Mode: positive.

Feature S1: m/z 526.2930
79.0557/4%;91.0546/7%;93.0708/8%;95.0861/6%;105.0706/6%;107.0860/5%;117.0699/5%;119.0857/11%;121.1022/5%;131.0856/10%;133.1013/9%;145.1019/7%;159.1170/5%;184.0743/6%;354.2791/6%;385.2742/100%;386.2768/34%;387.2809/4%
Fragments: 385.2742 C25H37O3+, 119.0857 C9H11+. Ion formula C27H45NO7P+; adduct and structure open. Class: Glycerophospholipids. Observed at 6.7 min.

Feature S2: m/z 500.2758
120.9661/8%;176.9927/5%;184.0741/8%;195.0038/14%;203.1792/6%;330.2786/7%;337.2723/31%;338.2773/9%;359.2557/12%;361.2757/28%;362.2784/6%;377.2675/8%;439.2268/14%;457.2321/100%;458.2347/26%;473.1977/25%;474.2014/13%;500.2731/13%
Fragments: 457.2321 C21H39NaO7P+, 337.2723 C19H38NaO3+, 195.0038 C3H9NaO6P+. Ion formula C23H44NNaO7P+; adduct and structure open. Class: Glycerophospholipids. Observed at 6.8 min.

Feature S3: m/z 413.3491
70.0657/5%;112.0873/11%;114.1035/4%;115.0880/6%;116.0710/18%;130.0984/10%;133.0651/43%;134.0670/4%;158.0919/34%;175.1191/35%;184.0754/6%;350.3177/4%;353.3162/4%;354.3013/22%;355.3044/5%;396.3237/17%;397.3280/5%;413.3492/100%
[M+H]+ of C22H44N4O3: C16:0 N-Acyl Arginine, CCCCCCCCCCCCCCCC(=O)NC(CCCN=C(N)N)C(=O)O, or an isomer much like it. Class: Carboxylic acids and derivatives. Observed at 6.8 min.
Ranked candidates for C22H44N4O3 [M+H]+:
- C16:0 N-Acyl Arginine, CCCCCCCCCCCCCCCC(=O)NC(CCCN=C(N)N)C(=O)O (38%)
- something else (62%)

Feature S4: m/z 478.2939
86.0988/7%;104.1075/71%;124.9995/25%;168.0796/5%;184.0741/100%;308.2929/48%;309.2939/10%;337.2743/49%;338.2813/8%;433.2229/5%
Fragments: 337.2743 C21H37O3+, 168.0796 C5H15NO3P+, 124.9995 C2H6O4P+, 104.1075 C5H14NO+. Ion formula C23H45NO7P+; adduct and structure open. Class: Glycerophospholipids. Observed at 6.9 min.

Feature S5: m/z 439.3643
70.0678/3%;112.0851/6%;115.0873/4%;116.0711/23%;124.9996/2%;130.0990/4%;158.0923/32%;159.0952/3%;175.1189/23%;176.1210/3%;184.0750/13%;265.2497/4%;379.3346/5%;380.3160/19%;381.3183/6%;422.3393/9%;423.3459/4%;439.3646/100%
[M+H]+ of FA 18:1 amide of arginine, C24H46N4O3; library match, given at the level the spectrum supports. Belongs to N-acyl amide. Observed at 7.0 min.

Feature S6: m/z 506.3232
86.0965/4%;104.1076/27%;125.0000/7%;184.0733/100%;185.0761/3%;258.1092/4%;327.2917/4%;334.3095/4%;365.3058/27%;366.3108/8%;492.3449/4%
Ion formula C25H49NO7P+; adduct and structure open. Class: Glycerophospholipids. Observed at 7.3 min.

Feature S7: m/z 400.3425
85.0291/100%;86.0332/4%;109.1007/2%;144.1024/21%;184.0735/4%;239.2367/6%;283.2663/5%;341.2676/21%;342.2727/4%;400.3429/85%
Ion formula C23H46NO4+; adduct and structure open. Class: Fatty Acyls. Observed at 7.4 min.

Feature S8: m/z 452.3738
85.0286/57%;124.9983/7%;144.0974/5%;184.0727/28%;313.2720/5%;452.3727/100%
Unknown. Observed at 7.7 min.

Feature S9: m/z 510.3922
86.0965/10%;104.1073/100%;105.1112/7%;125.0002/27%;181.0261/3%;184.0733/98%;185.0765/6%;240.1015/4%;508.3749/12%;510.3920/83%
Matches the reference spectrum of LPC O-18:0: C26H56NO6P, ion [M+H]+. (ether lysophosphatidylcholine). Observed at 7.8 min.

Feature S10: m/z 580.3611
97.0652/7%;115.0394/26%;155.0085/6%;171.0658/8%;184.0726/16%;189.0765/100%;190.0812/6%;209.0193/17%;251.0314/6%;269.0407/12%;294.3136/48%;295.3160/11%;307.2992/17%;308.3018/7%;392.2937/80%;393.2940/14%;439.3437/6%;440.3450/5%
Ion formula C28H55NO9P+; adduct and structure open. Class: Glycerophospholipids. Observed at 7.9 min.

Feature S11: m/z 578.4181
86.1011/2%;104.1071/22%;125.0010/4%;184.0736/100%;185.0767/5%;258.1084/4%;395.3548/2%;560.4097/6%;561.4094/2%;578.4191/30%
Level 3: LPC 22:1 | C30H60NO7P | [M+H]+. Double-bond position and branching are not determined. Observed at 8.4 min.

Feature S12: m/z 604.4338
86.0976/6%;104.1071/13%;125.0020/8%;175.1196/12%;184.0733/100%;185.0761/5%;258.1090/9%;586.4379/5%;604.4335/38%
Assigned ions: 104.1071 C5H14NO+, 86.0976 C5H12N+. LPC 24:2, C32H62NO7P, [M+H]+; lysophosphatidylcholine by its class-specific fragments. Observed at 8.6 min.

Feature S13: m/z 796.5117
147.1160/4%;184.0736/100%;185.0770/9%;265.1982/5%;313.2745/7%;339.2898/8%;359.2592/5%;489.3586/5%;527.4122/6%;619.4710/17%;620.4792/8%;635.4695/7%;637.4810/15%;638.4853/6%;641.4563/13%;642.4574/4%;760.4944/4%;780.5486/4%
Fragments: 637.4810 C34H70O8P+, 619.4710 C34H68O7P+. Ion formula C43H75NO10P+; adduct and structure open. Class: Glycerophospholipids. Observed at 8.7 min.

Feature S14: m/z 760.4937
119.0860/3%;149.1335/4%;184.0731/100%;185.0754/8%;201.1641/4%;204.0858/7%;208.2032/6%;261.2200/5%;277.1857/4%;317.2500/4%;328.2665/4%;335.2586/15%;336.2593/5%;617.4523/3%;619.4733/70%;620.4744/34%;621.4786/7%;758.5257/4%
Ion formula C43H71NO8P+; adduct and structure open. Class: Glycerophospholipids. Observed at 8.8 min.

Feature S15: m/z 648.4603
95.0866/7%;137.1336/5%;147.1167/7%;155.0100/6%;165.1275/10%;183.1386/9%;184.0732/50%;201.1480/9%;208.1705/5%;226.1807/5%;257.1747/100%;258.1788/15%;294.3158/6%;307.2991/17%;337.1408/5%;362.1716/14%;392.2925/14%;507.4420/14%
Peaks explained: 507.4420 C32H59O4+, 392.2925 C20H43NO4P+, 257.1747 C14H25O4+, 165.1275 C11H17O+. Ion formula probably C34H67NO8P+. Class: Glycerophospholipids. Observed at 9.2 min.

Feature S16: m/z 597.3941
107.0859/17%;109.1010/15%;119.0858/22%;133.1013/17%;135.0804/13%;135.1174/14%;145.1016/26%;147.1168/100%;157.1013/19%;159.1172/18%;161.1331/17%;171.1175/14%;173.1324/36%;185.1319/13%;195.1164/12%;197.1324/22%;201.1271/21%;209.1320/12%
Ion formula C40H53O4+; adduct and structure open. Class: Prenol lipids. Observed at 9.2 min.

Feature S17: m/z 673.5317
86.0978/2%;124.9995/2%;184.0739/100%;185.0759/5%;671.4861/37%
Likely formula C37H73N2O6P ([M+H]+, ion C37H74N2O6P+). Class: Sphingolipids. Observed at 9.4 min.

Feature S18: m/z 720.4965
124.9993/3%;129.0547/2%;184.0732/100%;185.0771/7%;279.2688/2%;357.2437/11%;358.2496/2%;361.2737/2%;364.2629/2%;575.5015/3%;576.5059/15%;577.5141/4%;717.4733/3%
Ion formula probably C41H71NO7P+. Another ion of the same compound would help confirm this. Observed at 9.5 min.

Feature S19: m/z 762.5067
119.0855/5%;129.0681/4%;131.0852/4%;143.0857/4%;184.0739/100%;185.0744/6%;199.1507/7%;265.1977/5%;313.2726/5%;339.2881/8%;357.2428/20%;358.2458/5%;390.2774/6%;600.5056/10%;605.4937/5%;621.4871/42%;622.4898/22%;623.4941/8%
Ion formula C43H73NO8P+; adduct and structure open. Class: Glycerophospholipids. Observed at 9.5 min.

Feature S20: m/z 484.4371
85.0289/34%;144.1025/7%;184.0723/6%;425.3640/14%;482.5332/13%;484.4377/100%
CAR 22:0, C29H57NO4, [M+H]+; acylcarnitine by its class-specific fragments. Observed at 9.5 min.

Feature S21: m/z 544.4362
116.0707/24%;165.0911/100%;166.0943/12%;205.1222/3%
Ion formula C34H58NO4+; adduct and structure open. Class: Prenol lipids. Observed at 9.5 min.

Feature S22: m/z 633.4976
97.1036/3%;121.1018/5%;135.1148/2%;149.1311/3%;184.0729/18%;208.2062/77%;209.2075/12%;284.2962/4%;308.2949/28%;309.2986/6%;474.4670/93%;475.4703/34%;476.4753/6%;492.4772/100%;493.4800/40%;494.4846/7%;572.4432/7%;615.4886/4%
Ion formula C34H70N2O6P+; adduct and structure open. Class: Organic phosphoric acids and derivatives. Observed at 9.5 min.

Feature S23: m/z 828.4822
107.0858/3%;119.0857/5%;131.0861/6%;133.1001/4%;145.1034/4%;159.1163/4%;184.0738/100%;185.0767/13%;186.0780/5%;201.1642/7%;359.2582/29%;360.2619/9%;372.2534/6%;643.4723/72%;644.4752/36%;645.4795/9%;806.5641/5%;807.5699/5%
Lipid: PS 40:10 (C46H70NO10P, [M+H]+). Observed at 9.6 min.

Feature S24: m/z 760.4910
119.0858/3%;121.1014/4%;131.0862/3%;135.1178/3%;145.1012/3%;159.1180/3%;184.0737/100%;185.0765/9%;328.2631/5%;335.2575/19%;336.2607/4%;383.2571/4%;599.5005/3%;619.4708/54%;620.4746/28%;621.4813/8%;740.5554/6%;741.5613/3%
Ion formula C43H71NO8P+; adduct and structure open. Class: Glycerophospholipids. Observed at 9.7 min.

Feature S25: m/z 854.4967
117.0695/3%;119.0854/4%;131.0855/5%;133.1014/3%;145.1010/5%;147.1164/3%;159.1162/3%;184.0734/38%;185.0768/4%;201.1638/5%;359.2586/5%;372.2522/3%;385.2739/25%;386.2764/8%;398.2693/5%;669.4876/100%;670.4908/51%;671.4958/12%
Main product ions: 398.2693 C25H36NO3+, 385.2739 C25H37O3+, 359.2586 C23H35O3+, 201.1638 C15H21+, 145.1010 C11H13+, 131.0855 C10H11+. phosphatidylserine; PS 42:11; C48H72NO10P; [M+H]+. Observed at 9.8 min.

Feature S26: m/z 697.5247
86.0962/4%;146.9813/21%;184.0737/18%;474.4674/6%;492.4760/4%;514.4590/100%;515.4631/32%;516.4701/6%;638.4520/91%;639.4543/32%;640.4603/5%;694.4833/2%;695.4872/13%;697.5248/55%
Main product ions: 638.4520 C34H66NNaO6P+, 514.4590 C32H61NNaO2+, 86.0962 C5H12N+. Lipid SM 32:1;O2 (C37H75N2O6P, [M+Na]+); chains and positions are not fixed. Observed at 9.9 min.

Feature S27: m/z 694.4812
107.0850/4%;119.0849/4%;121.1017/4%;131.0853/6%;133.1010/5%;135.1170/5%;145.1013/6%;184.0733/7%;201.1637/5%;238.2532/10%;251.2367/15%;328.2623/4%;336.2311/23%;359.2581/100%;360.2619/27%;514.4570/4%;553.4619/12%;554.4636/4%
Main product ions: 359.2581 C23H35O3+, 336.2311 C16H35NO4P+, 251.2367 C17H31O+, 238.2532 C16H32N+. Ion formula C39H69NO7P+; adduct and structure open. Class: Glycerophospholipids. Observed at 10.0 min.

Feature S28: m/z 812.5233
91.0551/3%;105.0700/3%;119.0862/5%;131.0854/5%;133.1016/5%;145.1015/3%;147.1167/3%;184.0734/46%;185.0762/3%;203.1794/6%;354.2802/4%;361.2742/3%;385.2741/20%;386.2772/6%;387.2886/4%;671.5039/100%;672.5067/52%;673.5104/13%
Ion formula C47H75NO8P+; adduct and structure open. Class: Glycerophospholipids. Observed at 10.1 min.

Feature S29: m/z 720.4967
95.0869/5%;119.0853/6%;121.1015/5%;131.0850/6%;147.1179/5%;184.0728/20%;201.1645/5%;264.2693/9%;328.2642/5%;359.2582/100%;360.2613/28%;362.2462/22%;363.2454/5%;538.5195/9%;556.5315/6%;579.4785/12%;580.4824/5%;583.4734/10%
Ion formula C41H71NO7P+; adduct and structure open. Class: Glycerophospholipids. Observed at 10.1 min.

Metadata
Source given for the study: food metagenome
Acquired on: maXis
Material: food
Method: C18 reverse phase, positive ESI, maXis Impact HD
Extract: ethanol-water
Dataset: GFOP - Food - Plate1-26;28
